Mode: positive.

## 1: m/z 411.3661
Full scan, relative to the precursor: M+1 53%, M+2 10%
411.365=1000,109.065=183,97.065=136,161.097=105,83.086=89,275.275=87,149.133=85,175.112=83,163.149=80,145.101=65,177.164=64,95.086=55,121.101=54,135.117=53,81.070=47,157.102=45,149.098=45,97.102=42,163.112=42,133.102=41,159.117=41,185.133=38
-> Ion C29H47O+, likely [M+H]+ of C29H46O; structure open. Likely class: Steroids and steroid derivatives. tR 556 s.
Peak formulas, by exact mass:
  m/z 81.070 C6H9+
  m/z 83.086 C6H11+
  m/z 95.086 C7H11+
  m/z 97.065 C6H9O+
  m/z 97.102 C7H13+
  m/z 109.065 C7H9O+
  m/z 121.101 C9H13+
  m/z 133.102 C10H13+
  m/z 135.117 C10H15+
  m/z 145.101 C11H13+
  m/z 149.098 C10H13O+
  m/z 149.133 C11H17+
  m/z 157.102 C12H13+
  m/z 159.117 C12H15+
  m/z 161.097 C11H13O+
  m/z 163.112 C11H15O+
  m/z 163.149 C12H19+
  m/z 175.112 C12H15O+
  m/z 177.164 C13H21+
  m/z 185.133 C14H17+
  m/z 275.275 C20H35+ (loss of C9H12O)
  m/z 411.365 C29H47O+ (precursor)
Ranked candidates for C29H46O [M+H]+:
  Stigmasta-4,22-dien-3-one, CCC(C=CC(C)C1CCC2C3CCC4=CC(=O)CCC4(C)C3CCC12C)C(C)C: 0.49
  none of these: 0.51

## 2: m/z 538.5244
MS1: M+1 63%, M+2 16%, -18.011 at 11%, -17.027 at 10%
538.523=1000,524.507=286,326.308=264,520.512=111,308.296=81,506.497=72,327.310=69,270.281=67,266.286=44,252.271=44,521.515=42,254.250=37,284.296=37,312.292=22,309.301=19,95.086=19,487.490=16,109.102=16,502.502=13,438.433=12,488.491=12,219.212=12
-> Ion formula C34H68NO3+; adduct and structure open. Likely class: Sphingolipids. tR 557 s.
Peak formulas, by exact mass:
  m/z 95.086 C7H11+
  m/z 109.102 C8H13+
  m/z 219.212 C16H27+
  m/z 252.271 C17H34N+
  m/z 254.250 C16H32NO+
  m/z 266.286 C18H36N+
  m/z 270.281 C17H36NO+
  m/z 284.296 C18H38NO+
  m/z 308.296 C20H38NO+
  m/z 312.292 C19H38NO2+
  m/z 326.308 C20H40NO2+
  m/z 438.433 C28H56NO2+ (loss of C6H12O)
  m/z 502.502 C34H64NO+ (loss of 2 H2O)
  m/z 506.497 C33H64NO2+ (loss of CH4O)
  m/z 520.512 C34H66NO2+ (loss of H2O)
  m/z 524.507 C33H66NO3+ (loss of CH2)
  m/z 538.523 C34H68NO3+ (precursor)

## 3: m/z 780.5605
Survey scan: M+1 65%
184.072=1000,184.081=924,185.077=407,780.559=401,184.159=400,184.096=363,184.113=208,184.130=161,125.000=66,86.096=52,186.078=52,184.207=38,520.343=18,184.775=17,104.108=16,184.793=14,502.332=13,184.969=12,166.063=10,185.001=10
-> phosphatidylcholine; PC 36:5; C44H78NO8P; [M+H]+. tR 568 s.
Peak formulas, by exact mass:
  m/z 86.096 C5H12N+
  m/z 125.000 C2H6O4P+
  m/z 184.096 C9H14NO3+
  m/z 184.113 C13H14N+
  m/z 780.559 C44H79NO8P+ (precursor)

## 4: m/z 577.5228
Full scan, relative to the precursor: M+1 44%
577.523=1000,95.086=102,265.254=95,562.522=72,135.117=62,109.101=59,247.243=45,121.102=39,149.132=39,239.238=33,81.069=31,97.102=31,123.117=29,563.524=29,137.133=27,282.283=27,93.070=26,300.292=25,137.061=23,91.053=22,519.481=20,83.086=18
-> Ion C37H69O4+, likely [M+H-H2O]+ of C37H70O5; structure open. tR 568 s.
Peak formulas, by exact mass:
  m/z 81.069 C6H9+
  m/z 83.086 C6H11+
  m/z 91.053 C7H7+
  m/z 93.070 C7H9+
  m/z 95.086 C7H11+
  m/z 97.102 C7H13+
  m/z 109.101 C8H13+
  m/z 121.102 C9H13+
  m/z 123.117 C9H15+
  m/z 135.117 C10H15+
  m/z 137.133 C10H17+
  m/z 149.132 C11H17+
  m/z 239.238 C16H31O+
  m/z 247.243 C18H31+
  m/z 265.254 C18H33O+
  m/z 519.481 C34H63O3+ (loss of C3H6O)
  m/z 577.523 C37H69O4+ (precursor)

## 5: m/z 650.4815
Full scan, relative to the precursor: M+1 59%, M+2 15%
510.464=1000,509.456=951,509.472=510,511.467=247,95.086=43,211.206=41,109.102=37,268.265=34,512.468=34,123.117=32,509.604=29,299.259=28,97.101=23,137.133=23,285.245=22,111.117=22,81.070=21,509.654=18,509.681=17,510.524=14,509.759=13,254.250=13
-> Level 3: PE 29:0 | C34H68NO8P | [M+H]+. tR 552 s.
Peak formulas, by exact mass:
  m/z 95.086 C7H11+
  m/z 211.206 C14H27O+
  m/z 509.456 C32H61O4+ (loss of C2H8NO4P)

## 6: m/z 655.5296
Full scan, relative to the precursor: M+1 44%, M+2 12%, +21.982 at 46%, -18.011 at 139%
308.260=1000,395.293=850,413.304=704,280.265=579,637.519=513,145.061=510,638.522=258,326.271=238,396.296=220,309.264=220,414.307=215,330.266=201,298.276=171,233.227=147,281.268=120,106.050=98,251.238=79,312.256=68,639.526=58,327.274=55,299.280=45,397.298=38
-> Ion C37H71N2O7+, likely [M+H]+ of C37H70N2O7; structure open. Likely class: Carboxylic acids and derivatives. tR 535 s.
Peak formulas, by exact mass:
  m/z 106.050 C3H8NO3+
  m/z 145.061 C5H9N2O3+
  m/z 233.227 C17H29+
  m/z 251.238 C17H31O+
  m/z 280.265 C18H34NO+
  m/z 298.276 C18H36NO2+
  m/z 308.260 C19H34NO2+
  m/z 312.256 C18H34NO3+
  m/z 326.271 C19H36NO3+
  m/z 330.266 C18H36NO4+
  m/z 395.293 C22H39N2O4+
  m/z 413.304 C22H41N2O5+
  m/z 637.519 C37H69N2O6+ (loss of H2O)
  m/z 638.522 C37H70N2O6+•
Ranked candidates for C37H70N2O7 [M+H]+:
  CC(C)CCCCCCCCCCCC(=O)OC(CCCCCCCCCCCC(C)C)CC(=O)NCC(=O)NC(CO)C(=O)O: 0.49
  NAGlySer 15:0/17:0, CCCCCCCCCCCCCCC(=O)OC(CCCCCCCC)CCCCCCCC(=O)NCC(=O)NC(CO)C(=O)O: 0.05
  none of these: 0.46

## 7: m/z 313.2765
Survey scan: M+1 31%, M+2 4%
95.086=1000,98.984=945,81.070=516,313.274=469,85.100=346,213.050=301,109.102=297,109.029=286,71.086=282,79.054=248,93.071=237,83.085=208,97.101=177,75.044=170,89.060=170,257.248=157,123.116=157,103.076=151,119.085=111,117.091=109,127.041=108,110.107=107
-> Ion formula C19H37O3+; adduct and structure open. tR 587 s.
Peak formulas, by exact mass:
  m/z 71.086 C5H11+
  m/z 75.044 C3H7O2+
  m/z 79.054 C6H7+
  m/z 81.070 C6H9+
  m/z 83.085 C6H11+
  m/z 93.071 C7H9+
  m/z 95.086 C7H11+
  m/z 97.101 C7H13+
  m/z 103.076 C5H11O2+
  m/z 109.102 C8H13+
  m/z 117.091 C6H13O2+ (loss of C13H24O)
  m/z 119.085 C9H11+ (loss of C10H26O3)
  m/z 123.116 C9H15+ (loss of C10H22O3)
  m/z 257.248 C16H33O2+ (loss of C3H4O)
  m/z 313.274 C19H37O3+ (precursor)

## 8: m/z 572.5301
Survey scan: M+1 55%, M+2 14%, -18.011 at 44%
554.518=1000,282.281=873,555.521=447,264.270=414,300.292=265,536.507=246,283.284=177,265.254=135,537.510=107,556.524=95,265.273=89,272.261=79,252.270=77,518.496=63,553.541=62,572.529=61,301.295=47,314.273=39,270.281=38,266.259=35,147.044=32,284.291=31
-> Ion C34H70NO5+, likely [M+H]+ of C34H69NO5; structure open. tR 576 s.
Peak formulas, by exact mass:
  m/z 252.270 C17H34N+
  m/z 264.270 C18H34N+
  m/z 265.254 C18H33O+
  m/z 272.261 C16H34NO2+
  m/z 282.281 C18H36NO+
  m/z 300.292 C18H38NO2+
  m/z 518.496 C34H64NO2+ (loss of 3 H2O)
  m/z 536.507 C34H66NO3+ (loss of 2 H2O)
  m/z 554.518 C34H68NO4+ (loss of H2O)
  m/z 572.529 C34H70NO5+ (precursor)

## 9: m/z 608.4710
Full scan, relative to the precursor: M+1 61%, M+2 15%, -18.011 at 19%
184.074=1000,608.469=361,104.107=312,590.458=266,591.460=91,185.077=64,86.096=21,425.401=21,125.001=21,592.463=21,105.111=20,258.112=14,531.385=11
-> Lipid: LPC 24:0 (C32H66NO7P, [M+H]+). The spectrum gives chain length, not branching or attachment site. tR 534 s.
Peak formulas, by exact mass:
  m/z 104.107 C5H14NO+
  m/z 184.074 C5H15NO4P+
  m/z 590.458 C32H65NO6P+ (loss of H2O)
  m/z 608.469 C32H67NO7P+ (precursor)

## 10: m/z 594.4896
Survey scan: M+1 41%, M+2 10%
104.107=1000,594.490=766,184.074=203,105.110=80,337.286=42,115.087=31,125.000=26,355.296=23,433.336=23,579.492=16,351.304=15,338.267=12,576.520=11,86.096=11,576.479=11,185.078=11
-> Ion C32H69NO6P+, likely [M+H]+ of C32H68NO6P; structure open. Likely class: Glycerophospholipids. tR 548 s.
Peak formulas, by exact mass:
  m/z 104.107 C5H14NO+
  m/z 184.074 C5H15NO4P+
  m/z 337.286 C18H42O3P+
  m/z 594.490 C32H69NO6P+ (precursor)

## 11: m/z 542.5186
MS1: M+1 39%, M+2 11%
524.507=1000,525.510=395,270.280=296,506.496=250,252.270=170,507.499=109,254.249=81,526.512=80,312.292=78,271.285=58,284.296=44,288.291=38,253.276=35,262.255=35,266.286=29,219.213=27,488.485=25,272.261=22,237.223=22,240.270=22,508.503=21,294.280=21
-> Ion C33H68NO4+, likely [M+H]+ of C33H67NO4; structure open. Likely class: Sphingolipids. tR 566 s.
Peak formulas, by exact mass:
  m/z 252.270 C17H34N+
  m/z 254.249 C16H32NO+
  m/z 270.280 C17H36NO+
  m/z 284.296 C18H38NO+
  m/z 312.292 C19H38NO2+
  m/z 506.496 C33H64NO2+ (loss of 2 H2O)
  m/z 524.507 C33H66NO3+ (loss of H2O)

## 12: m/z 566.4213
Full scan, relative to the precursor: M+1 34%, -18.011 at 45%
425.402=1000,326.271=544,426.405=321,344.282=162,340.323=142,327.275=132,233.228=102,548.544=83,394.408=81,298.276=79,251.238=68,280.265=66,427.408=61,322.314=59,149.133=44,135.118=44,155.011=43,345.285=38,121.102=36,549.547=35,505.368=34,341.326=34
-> lysophosphatidylethanolamine; LPE 24:0; C29H60NO7P; [M+H]+. tR 536 s.
Peak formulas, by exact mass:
  m/z 135.118 C10H15+
  m/z 149.133 C11H17+
  m/z 155.011 C3H8O5P+
  m/z 233.228 C17H29+
  m/z 251.238 C17H31O+
  m/z 280.265 C18H34NO+
  m/z 298.276 C18H36NO2+
  m/z 322.314 C21H40NO+
  m/z 326.271 C19H36NO3+
  m/z 340.323 C21H42NO2+
  m/z 344.282 C19H38NO4+
  m/z 394.408 C26H52NO+ (loss of C3H9O6P)
  m/z 425.402 C27H53O3+ (loss of C2H8NO4P)

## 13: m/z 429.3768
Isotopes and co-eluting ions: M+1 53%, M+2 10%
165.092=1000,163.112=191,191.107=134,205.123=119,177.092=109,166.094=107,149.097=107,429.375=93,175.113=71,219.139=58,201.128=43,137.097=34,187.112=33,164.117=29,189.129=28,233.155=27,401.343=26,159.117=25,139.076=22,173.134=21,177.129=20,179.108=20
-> Ion formula C29H49O2+; adduct and structure open. Likely class: Prenol lipids. tR 590 s.
Peak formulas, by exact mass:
  m/z 149.097 C10H13O+
  m/z 163.112 C11H15O+
  m/z 165.092 C10H13O2+
  m/z 175.113 C12H15O+
  m/z 177.092 C11H13O2+
  m/z 191.107 C12H15O2+
  m/z 201.128 C14H17O+
  m/z 205.123 C13H17O2+
  m/z 219.139 C14H19O2+
  m/z 429.375 C29H49O2+ (precursor)
Ranked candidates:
  Cc1c(C)c2c(c(C)c1O)C=CC(C)(CCCC(C)CCCC(C)CCCC(C)C)O2 as [M+H]+: 0.12
  Tocopherylquinone, CC1=C(C)C(=O)C(CCC(C)(O)CCCC(C)CCCC(C)CCCC(C)C)=C(C)C1=O as [M+H-H2O]+: 0.09
  Cc1c(C)c2c(c(C)c1O)CCC(C)(CCCC(C)CCCC(C)CCCC(C)(C)O)O2 as [M+H-H2O]+: 0.04
  13-hydroxy-alpha-tocopherol, Cc1c(C)c2c(c(C)c1O)CCC(C)(CCCC(C)CCCC(C)CCCC(C)CO)O2 as [M+H-H2O]+: 0.03
  none of these: 0.72

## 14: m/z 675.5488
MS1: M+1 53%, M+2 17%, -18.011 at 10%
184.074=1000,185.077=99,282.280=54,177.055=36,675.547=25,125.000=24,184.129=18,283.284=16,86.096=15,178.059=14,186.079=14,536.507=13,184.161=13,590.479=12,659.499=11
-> Level 3: SM 32:1;O2 | C37H75N2O6P | [M+H]+. tR 536 s.
Peak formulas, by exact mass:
  m/z 184.074 C5H15NO4P+
  m/z 282.280 C18H36NO+
  m/z 675.547 C37H76N2O6P+ (precursor)

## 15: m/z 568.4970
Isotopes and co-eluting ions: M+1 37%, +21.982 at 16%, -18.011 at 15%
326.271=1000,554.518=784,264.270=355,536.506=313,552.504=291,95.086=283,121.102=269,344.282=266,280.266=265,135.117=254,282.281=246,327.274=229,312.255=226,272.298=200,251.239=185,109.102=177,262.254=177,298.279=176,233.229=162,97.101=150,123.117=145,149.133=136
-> Ion C34H66NO5+, likely [M+H]+ of C34H65NO5; structure open. Likely class: Carboxylic acids and derivatives. tR 543 s.
Peak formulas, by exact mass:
  m/z 95.086 C7H11+
  m/z 97.101 C7H13+
  m/z 109.102 C8H13+
  m/z 121.102 C9H13+
  m/z 123.117 C9H15+
  m/z 135.117 C10H15+
  m/z 149.133 C11H17+
  m/z 251.239 C17H31O+
  m/z 262.254 C18H32N+
  m/z 264.270 C18H34N+
  m/z 280.266 C18H34NO+
  m/z 282.281 C18H36NO+
  m/z 312.255 C18H34NO3+
  m/z 326.271 C19H36NO3+
  m/z 344.282 C19H38NO4+

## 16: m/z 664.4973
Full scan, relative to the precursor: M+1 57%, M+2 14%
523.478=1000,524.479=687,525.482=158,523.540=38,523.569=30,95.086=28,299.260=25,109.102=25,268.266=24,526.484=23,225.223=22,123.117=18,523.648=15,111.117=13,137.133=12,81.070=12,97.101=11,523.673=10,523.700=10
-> PE 30:0, C35H70NO8P, [M+H]+; phosphatidylethanolamine by its class-specific fragments. tR 573 s.

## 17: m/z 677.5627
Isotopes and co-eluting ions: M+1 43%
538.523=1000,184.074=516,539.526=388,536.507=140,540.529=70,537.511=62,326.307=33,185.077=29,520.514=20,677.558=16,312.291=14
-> Lipid: SM 32:0;O2 (C37H77N2O6P, [M+H]+). tR 550 s.
Peak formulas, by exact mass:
  m/z 184.074 C5H15NO4P+
  m/z 536.507 C34H66NO3+ (loss of C3H12NO3P)
  m/z 538.523 C34H68NO3+ (loss of C3H10NO3P)
  m/z 677.558 C37H78N2O6P+ (precursor)

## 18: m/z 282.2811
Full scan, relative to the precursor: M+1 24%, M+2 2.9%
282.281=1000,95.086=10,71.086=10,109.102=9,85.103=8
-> Ion formula C18H36NO+; adduct and structure open. tR 536 s.
Peak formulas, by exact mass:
  m/z 71.086 C5H11+
  m/z 95.086 C7H11+ (loss of C11H25NO)
  m/z 109.102 C8H13+ (loss of C10H23NO)
  m/z 282.281 C18H36NO+ (precursor)

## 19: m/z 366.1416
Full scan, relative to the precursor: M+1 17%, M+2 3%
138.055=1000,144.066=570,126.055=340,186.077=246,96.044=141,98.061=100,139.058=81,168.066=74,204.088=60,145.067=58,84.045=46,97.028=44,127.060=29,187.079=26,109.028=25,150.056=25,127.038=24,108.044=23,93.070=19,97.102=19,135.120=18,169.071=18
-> Level 2: Glycan Lacto-N-biose | C14H25NO11 | [M+H-H2O]+ | CC(=O)NC1C(O)OC(CO)C(O)C1OC1OC(CO)C(O)C(O)C1O Stereochemistry is not determined. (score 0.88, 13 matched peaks). tR 533 s.
Peak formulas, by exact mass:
  m/z 84.045 C4H6NO+
  m/z 96.044 C5H6NO+
  m/z 97.028 C5H5O2+
  m/z 98.061 C5H8NO+
  m/z 109.028 C6H5O2+
  m/z 126.055 C6H8NO2+
  m/z 127.038 C6H7O3+
  m/z 138.055 C7H8NO2+
  m/z 144.066 C6H10NO3+
  m/z 168.066 C8H10NO3+ (loss of C6H14O7)
  m/z 186.077 C8H12NO4+ (loss of C6H12O6)
  m/z 204.088 C8H14NO5+ (loss of C6H10O5)

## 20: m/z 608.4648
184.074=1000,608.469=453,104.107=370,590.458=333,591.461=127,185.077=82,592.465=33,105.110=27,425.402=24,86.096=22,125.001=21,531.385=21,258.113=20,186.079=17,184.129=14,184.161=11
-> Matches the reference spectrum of LPC 24:0: C32H66NO7P, ion [M+H]+. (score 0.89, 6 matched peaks). tR 529 s.
Peak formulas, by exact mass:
  m/z 104.107 C5H14NO+
  m/z 125.001 C2H6O4P+
  m/z 184.074 C5H15NO4P+
  m/z 425.402 C27H53O3+ (loss of C5H14NO4P)
  m/z 531.385 C29H56O6P+ (loss of C3H11NO)
  m/z 590.458 C32H65NO6P+ (loss of H2O)
  m/z 608.469 C32H67NO7P+ (precursor)

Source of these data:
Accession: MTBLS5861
